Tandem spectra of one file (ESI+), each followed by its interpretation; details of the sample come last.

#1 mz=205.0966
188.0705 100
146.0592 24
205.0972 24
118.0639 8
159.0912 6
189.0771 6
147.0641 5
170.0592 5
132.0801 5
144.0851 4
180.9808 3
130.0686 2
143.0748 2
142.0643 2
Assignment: Level 2: Tryptophan | C11H12N2O2 | [M+H]+ | NC(Cc1c[nH]c2ccccc12)C(=O)O Could also be O=C(O)CNCc1c[nH]c2ccccc12. RT = 105 s.
Assigned peaks: 118.0639 C8H8N+ loss of C3H5NO2; 132.0801 C9H10N+ loss of C2H3NO2; 146.0592 C9H8NO+ loss of C2H5NO; 159.0912 C10H11N2+ loss of CH2O2; 170.0592 C11H8NO+ loss of H2O + NH3; 188.0705 C11H10NO2+ loss of NH3; 205.0972 precursor

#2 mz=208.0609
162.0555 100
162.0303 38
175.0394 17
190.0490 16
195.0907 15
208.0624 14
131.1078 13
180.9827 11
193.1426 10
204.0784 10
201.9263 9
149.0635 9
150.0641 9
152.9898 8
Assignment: The ion is C10H10NO4+. RT = 119 s.
Assigned peaks: 162.0303 C9H6O3+•; 162.0555 C9H8NO2+ loss of CH2O2; 190.0490 C10H8NO3+ loss of H2O; 208.0624 precursor

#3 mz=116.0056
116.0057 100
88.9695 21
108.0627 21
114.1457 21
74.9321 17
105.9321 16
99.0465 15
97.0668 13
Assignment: No confident match or formula. RT = 136 s

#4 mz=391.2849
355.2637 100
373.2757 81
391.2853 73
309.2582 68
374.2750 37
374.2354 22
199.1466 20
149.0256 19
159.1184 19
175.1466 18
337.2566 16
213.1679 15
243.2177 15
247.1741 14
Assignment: The ion is C24H39O4+. RT = 209 s.
Assigned peaks: 175.1466 C13H19+; 199.1466 C15H19+; 309.2582 C23H33+ loss of CH6O4; 355.2637 C24H35O2+ loss of 2 H2O; 373.2757 C24H37O3+ loss of H2O; 391.2853 precursor
Candidates for C24H38O4 [M+H]+, with the chance of each: 12-Ketolithocholic acid, CC(CCC(=O)O)C1CCC2C3CCC4CC(O)CCC4(C)C3CC(=O)C12C: 0.07; 3beta-Hydroxy-11-oxo-5beta-cholan-24-oic Acid, CC(CCC(=O)O)C1CCC2C3CCC4CC(O)CCC4(C)C3C(=O)CC12C: 0.06; 3a,7k-chenodeoxy-cholic-acid, CC(CCC(=O)O)C1CCC2C3C(=O)CC4CC(O)CCC4(C)C3CCC12C: 0.03; not listed: 0.84

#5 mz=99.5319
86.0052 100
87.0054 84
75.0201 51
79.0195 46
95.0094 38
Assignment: No confident match or formula. RT = 222 s

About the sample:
Organism or sample type: Mus musculus
MS platform: maXis
Study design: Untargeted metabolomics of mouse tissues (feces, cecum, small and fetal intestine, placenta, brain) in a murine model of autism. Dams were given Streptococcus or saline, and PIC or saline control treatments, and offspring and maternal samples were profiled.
Dataset: CalTech murine model autism study
Keywords: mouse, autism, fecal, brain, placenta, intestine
